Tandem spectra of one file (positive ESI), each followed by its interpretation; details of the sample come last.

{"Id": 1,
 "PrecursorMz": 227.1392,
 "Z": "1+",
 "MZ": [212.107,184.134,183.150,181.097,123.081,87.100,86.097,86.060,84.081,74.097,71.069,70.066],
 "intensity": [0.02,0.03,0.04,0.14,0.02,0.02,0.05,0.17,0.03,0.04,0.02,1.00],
 "assignment": ["","","C10H19N2O+","C9H13N2O2+","","","C5H12N+","C4H8NO+","","C4H12N+","","C4H8N+"]}
Result: C11H19N2O3+; most likely C11H18N2O3 as [M+H]+. No structure assigned. RT = 117 s

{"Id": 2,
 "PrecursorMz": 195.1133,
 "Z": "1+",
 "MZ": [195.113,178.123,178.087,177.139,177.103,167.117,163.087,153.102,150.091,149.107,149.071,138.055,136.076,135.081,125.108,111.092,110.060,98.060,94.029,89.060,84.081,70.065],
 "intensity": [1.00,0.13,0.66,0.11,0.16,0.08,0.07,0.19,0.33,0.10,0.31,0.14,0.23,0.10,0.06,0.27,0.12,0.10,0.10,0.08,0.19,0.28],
 "assignment": ["precursor","","C10H12NO2+","","C10H13N2O+","C9H15N2O+","C9H11N2O+","C8H13N2O+","C9H12NO+","C9H13N2+","C8H9N2O+","C7H8NO2+","C8H10NO+","C9H11O+","C7H13N2+","C6H11N2+","C6H8NO+","C5H8NO+","C5H4NO+","","C5H10N+","C4H8N+"]}
Result: Composition C10H15N2O2+; not identified further. RT = 125 s

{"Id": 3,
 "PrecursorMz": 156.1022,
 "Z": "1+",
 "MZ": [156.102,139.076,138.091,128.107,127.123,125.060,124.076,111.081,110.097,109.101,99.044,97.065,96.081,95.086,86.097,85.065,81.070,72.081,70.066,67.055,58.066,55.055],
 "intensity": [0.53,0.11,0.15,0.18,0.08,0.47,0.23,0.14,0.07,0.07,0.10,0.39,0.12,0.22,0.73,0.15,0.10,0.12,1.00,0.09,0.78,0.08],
 "assignment": ["precursor","C8H11O2+","C8H12NO+","C7H14NO+","","C7H9O2+","C7H10NO+","C7H11O+","C7H12N+","","C5H7O2+","C6H9O+","C6H10N+","C7H11+","C5H12N+","C5H9O+","C6H9+","C4H10N+","C4H8N+","C5H7+","C3H8N+","C4H7+"]}
Result: Composition C8H14NO2+; not identified further. RT = 119 s

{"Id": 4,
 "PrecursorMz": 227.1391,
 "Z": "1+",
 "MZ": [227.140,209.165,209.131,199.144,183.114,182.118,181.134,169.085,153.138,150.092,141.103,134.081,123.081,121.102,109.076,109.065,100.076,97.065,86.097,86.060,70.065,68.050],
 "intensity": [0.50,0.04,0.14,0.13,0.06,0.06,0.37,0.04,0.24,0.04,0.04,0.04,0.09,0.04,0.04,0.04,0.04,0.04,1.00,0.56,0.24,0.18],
 "assignment": ["precursor","","","C10H19N2O2+","C9H15N2O2+","C10H16NO2+","C10H17N2O+","","C9H17N2+","C9H12NO+","","C5H12NO3+","C8H11O+","","","C7H9O+","","","C5H12N+","C4H8NO+","C4H8N+","C4H6N+"]}
Result: C11H19N2O3+; most likely C11H18N2O3 as [M+H]+. No structure assigned. RT = 119 s.
Chance of each structure for C11H18N2O3 [M+H]+: 27% CC(C)CC1NC(=O)C2C(O)CCN2C1=O; 12% cyclo(L-Leu-L-4-Hyp), CC(C)CC1NC(=O)C2CC(O)CN2C1=O; 9% cyclo(2-Hydroxy-Pro-Leu), CC(C)CC1NC(=O)C2(O)CCCN2C1=O; 6% CCC(C)C1NC(=O)C2C(O)CCN2C1=O; 6% CC(C)CC1N=C(O)C2CCC(O)N2C1=O; 40% something else

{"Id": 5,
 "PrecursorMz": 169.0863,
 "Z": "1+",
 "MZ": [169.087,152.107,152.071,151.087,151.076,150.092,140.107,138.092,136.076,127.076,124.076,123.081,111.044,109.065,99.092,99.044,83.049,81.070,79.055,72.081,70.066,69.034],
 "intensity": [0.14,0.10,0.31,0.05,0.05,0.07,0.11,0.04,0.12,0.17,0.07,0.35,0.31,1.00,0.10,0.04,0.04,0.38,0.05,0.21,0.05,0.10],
 "assignment": ["precursor","","","","C9H11O2+","","","","","C7H11O2+","","C8H11O+","C6H7O2+","C7H9O+","","C5H7O2+","C5H7O+","C6H9+","C6H7+","","","C4H5O+"]}
Result: C9H13O3+; most likely C9H12O3 as [M+H]+. No structure assigned. RT = 120 s.
Chance of each structure for C9H12O3 [M+H]+: 40% 3-methyl-2-(3-oxobutyl)-2H-furan-5-one, CC(=O)CCC1OC(=O)C=C1C; 10% 3,5-dimethyl-5-(2-oxopropyl)furan-2-one, CC(=O)CC1(C)C=C(C)C(=O)O1; 5% CC(=O)CCC1=C(C)COC1=O (in silico); 45% something else

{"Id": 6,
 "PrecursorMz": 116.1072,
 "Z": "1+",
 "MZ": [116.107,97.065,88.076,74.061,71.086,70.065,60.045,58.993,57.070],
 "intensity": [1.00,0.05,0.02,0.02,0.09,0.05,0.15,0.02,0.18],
 "assignment": ["precursor","","C4H10NO+","C3H8NO+","C5H11+","C4H8N+","C2H6NO+","","C4H9+"]}
Result: Composition C6H14NO+; not identified further. RT = 123 s

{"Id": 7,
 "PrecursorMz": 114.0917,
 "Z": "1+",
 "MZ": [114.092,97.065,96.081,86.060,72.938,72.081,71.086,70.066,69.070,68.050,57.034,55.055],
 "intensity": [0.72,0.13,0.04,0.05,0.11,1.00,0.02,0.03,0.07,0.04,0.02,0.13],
 "assignment": ["precursor","C6H9O+","C6H10N+","C4H8NO+","","C4H10N+","","","C5H9+","","","C4H7+"]}
Result: Composition C6H12NO+; not identified further. RT = 117 s

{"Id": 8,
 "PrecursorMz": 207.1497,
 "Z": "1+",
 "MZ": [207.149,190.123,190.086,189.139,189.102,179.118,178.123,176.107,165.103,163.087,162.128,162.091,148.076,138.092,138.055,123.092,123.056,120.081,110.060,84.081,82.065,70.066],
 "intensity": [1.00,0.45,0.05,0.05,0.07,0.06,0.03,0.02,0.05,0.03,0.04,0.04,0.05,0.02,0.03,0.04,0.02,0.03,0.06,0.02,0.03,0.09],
 "assignment": ["precursor","C12H16NO+","","C12H17N2+","","C10H15N2O+","C11H16NO+","C11H14NO+","C9H13N2O+","C9H11N2O+","C11H16N+","C10H12NO+","C9H10NO+","C8H12NO+","","C7H11N2+","C6H7N2O+","C8H10N+","C6H8NO+","C5H10N+","C5H8N+","C4H8N+"]}
Result: Composition C12H19N2O+; not identified further. RT = 129 s

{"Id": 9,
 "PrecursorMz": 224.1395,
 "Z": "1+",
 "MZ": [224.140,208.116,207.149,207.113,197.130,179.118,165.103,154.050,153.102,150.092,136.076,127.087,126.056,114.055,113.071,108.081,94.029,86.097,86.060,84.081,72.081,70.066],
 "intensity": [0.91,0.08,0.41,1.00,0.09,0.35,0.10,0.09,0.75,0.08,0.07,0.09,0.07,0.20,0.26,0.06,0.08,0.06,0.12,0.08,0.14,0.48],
 "assignment": ["precursor","","","C11H15N2O2+","C10H17N2O2+","C10H15N2O+","C9H13N2O+","","C8H13N2O+","C9H12NO+","C8H10NO+","C6H11N2O+","C6H8NO2+","C5H8NO2+","C5H9N2O+","C7H10N+","C5H4NO+","C5H12N+","C4H8NO+","C5H10N+","C4H10N+","C4H8N+"]}
Result: Composition C11H18N3O2+; not identified further. RT = 125 s

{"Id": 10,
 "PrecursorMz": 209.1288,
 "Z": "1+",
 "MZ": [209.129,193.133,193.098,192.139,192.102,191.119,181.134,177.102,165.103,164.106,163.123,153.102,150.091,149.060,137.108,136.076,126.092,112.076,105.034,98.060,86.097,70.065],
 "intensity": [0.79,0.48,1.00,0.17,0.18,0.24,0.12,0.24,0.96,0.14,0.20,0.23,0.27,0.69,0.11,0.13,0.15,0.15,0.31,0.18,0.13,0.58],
 "assignment": ["precursor","","C10H13N2O2+","","C11H14NO2+","C11H15N2O+","C10H17N2O+","C10H13N2O+","C9H13N2O+","","C10H15N2+","C8H13N2O+","C9H12NO+","C9H9O2+","C8H13N2+","C8H10NO+","C7H12NO+","C6H10NO+","C7H5O+","C5H8NO+","C5H12N+","C4H8N+"]}
Result: Composition C11H17N2O2+; not identified further. RT = 118 s

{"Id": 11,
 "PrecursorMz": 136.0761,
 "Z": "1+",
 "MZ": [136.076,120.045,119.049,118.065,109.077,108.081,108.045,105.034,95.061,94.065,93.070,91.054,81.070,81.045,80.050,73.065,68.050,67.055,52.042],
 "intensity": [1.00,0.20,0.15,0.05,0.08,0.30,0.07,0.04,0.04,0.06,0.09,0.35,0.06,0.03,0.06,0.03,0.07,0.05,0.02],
 "assignment": ["precursor","C7H6NO+","C8H7O+","C8H8N+","","C7H10N+","C6H6NO+","C7H5O+","","C6H8N+","C7H9+","C7H7+","C6H9+","","C5H6N+","","C4H6N+","C5H7+",""]}
Result: Composition C8H10NO+; not identified further. RT = 119 s

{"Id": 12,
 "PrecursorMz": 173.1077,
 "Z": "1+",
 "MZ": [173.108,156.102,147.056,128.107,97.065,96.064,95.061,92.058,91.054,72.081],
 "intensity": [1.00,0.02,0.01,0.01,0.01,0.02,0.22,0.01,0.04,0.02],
 "assignment": ["precursor","","","","","","C5H7N2+","","C7H7+",""]}
Result: Composition C11H13N2+; not identified further. RT = 122 s

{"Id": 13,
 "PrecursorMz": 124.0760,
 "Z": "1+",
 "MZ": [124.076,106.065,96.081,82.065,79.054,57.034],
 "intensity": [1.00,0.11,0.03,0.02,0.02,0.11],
 "assignment": ["precursor","C7H8N+","C6H10N+","C5H8N+","C6H7+","C3H5O+"]}
Result: Composition C7H10NO+; not identified further. RT = 122 s

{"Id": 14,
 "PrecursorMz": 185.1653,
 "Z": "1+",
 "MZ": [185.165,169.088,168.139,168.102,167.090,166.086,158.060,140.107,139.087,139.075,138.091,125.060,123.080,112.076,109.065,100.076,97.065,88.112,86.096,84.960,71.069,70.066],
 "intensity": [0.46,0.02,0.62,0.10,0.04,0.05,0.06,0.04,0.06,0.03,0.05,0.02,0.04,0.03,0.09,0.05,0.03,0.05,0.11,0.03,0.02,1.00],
 "assignment": ["precursor","","C10H18NO+","","","","","C8H14NO+","","","","","","","","C5H10NO+","","C5H14N+","C5H12N+","","","C4H8N+"]}
Result: Composition C10H21N2O+; not identified further. RT = 124 s

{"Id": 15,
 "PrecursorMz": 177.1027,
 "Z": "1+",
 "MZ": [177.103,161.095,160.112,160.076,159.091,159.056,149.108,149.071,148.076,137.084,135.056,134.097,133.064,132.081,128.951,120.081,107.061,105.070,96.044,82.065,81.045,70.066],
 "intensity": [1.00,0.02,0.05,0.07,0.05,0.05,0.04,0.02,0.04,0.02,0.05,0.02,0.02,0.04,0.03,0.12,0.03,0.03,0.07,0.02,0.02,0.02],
 "assignment": ["precursor","","","C10H10NO+","C10H11N2+","","C9H13N2+","C8H9N2O+","C9H10NO+","C8H11NO+•","C7H7N2O+","C9H12N+","C9H9O+","C9H10N+","","C8H10N+","C6H7N2+","C8H9+","C5H6NO+","C5H8N+","C4H5N2+","C4H8N+"]}
Result: Composition C10H13N2O+; not identified further. RT = 117 s

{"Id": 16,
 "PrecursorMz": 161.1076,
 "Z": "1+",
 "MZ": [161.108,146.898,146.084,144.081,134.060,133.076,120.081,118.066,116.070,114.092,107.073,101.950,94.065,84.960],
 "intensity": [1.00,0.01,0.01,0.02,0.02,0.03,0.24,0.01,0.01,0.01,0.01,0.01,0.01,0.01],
 "assignment": ["precursor","","","C10H10N+","","C8H9N2+","C8H10N+","C8H8N+","","","","","C6H8N+",""]}
Result: Composition C10H13N2+; not identified further. RT = 128 s

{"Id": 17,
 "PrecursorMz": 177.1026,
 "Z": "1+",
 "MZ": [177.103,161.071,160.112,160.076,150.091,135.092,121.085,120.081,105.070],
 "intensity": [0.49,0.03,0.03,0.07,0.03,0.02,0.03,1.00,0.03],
 "assignment": ["precursor","","","C10H10NO+","","","","C8H10N+",""]}
Result: Composition C10H13N2O+; not identified further. RT = 125 s

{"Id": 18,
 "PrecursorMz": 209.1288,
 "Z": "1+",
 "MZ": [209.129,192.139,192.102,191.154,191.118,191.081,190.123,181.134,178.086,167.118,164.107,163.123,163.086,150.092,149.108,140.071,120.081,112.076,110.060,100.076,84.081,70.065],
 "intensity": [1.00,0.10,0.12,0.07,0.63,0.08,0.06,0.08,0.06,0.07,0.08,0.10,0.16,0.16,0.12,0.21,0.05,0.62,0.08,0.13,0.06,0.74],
 "assignment": ["precursor","","C11H14NO2+","","C11H15N2O+","","","C10H17N2O+","C10H12NO2+","C9H15N2O+","C10H14NO+","C10H15N2+","C9H11N2O+","C9H12NO+","C9H13N2+","C7H10NO2+","C8H10N+","C6H10NO+","C6H8NO+","C5H10NO+","C5H10N+","C4H8N+"]}
Result: Composition C11H17N2O2+; not identified further. RT = 123 s

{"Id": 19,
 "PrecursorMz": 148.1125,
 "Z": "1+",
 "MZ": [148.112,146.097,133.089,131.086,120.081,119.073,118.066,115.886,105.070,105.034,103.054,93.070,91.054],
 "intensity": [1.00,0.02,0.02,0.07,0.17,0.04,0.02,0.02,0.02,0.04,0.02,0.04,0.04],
 "assignment": ["precursor","","","C10H11+","C8H10N+","C8H9N+•","C8H8N+","","C8H9+","","C8H7+","C7H9+","C7H7+"]}
Result: Composition C10H14N+; not identified further. RT = 116 s

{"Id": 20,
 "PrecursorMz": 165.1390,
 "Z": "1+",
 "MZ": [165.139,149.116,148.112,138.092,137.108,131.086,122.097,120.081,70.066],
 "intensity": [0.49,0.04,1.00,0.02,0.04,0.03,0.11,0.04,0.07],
 "assignment": ["precursor","","C10H14N+","","","","C8H12N+","C8H10N+","C4H8N+"]}
Result: Composition C10H17N2+; not identified further. RT = 117 s

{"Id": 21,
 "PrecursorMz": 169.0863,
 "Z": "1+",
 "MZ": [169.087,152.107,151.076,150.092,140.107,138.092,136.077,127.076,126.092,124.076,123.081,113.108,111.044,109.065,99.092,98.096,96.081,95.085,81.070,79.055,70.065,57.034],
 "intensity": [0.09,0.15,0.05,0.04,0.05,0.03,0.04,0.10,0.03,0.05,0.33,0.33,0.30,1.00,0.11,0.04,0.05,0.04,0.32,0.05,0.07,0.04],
 "assignment": ["precursor","","C9H11O2+","","","","","C7H11O2+","","","C8H11O+","","C6H7O2+","C7H9O+","","","","C7H11+","C6H9+","C6H7+","",""]}
Result: C9H13O3+; most likely C9H12O3 as [M+H]+. No structure assigned. RT = 126 s.
Chance of each structure for C9H12O3 [M+H]+: 22% 3-methyl-2-(3-oxobutyl)-2H-furan-5-one, CC(=O)CCC1OC(=O)C=C1C; 10% 3,5-dimethyl-5-(2-oxopropyl)furan-2-one, CC(=O)CC1(C)C=C(C)C(=O)O1; 5% CC(=O)CCC1=C(C)COC1=O (in silico); 63% something else

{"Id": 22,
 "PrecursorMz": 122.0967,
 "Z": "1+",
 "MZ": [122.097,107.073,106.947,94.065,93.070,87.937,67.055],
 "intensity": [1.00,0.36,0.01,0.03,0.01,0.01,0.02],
 "assignment": ["precursor","C7H9N+•","","C6H8N+","","","C5H7+"]}
Result: C8H12N+; most likely C8H11N as [M+H]+. No structure assigned. RT = 129 s.
Chance of each structure for C8H11N [M+H]+: 24% N,N-Dimethylaniline, CN(C)c1ccccc1; 6% 2,4,6-Trimethylpyridine, Cc1cc(C)nc(C)c1; 5% 2-Ethyl-5-methylpyridine, CCc1ccc(C)cn1; 65% something else

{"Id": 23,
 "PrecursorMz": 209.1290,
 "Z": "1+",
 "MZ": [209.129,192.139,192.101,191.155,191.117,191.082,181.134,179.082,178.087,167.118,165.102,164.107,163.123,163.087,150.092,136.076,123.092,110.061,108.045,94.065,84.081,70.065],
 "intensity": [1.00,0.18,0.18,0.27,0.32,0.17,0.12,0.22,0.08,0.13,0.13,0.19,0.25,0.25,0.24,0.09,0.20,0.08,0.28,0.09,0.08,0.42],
 "assignment": ["precursor","","C11H14NO2+","","","","C10H17N2O+","C9H11N2O2+","C10H12NO2+","C9H15N2O+","C9H13N2O+","C10H14NO+","C10H15N2+","C9H11N2O+","C9H12NO+","C8H10NO+","C7H11N2+","C6H8NO+","C6H6NO+","C6H8N+","C5H10N+","C4H8N+"]}
Result: Composition C11H17N2O2+; not identified further. RT = 129 s

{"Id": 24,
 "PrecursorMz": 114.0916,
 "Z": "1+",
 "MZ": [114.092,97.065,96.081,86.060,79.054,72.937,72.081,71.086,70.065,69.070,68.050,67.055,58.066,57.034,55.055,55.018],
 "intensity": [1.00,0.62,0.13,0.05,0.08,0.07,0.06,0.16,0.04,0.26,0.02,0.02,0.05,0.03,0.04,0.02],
 "assignment": ["precursor","C6H9O+","C6H10N+","C4H8NO+","C6H7+","","C4H10N+","C5H11+","C4H8N+","C5H9+","","","C3H8N+","C3H5O+","C4H7+",""]}
Result: C6H12NO+; most likely C6H11NO as [M+H]+. No structure assigned. RT = 125 s

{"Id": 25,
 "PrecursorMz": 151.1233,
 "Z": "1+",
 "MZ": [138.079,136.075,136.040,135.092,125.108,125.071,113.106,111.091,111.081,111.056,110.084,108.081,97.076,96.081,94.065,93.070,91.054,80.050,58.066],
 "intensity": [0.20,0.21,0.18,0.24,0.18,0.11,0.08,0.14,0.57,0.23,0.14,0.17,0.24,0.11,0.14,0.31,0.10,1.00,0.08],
 "assignment": ["","","","C8H11N2+","C7H13N2+","","","C6H11N2+","","","","C7H10N+","C5H9N2+","C6H10N+","C6H8N+","C7H9+","C7H7+","C5H6N+","C3H8N+"]}
Result: Composition C9H15N2+; not identified further. RT = 124 s

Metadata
Organism: Homo sapiens
MS platform: Q Exactive
Method: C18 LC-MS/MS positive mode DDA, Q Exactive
Material: tooth crown (enamel and dentin)
Treatment: hydrogen peroxide bleaching
Title: phase 3 300 human teeth samples
Tags: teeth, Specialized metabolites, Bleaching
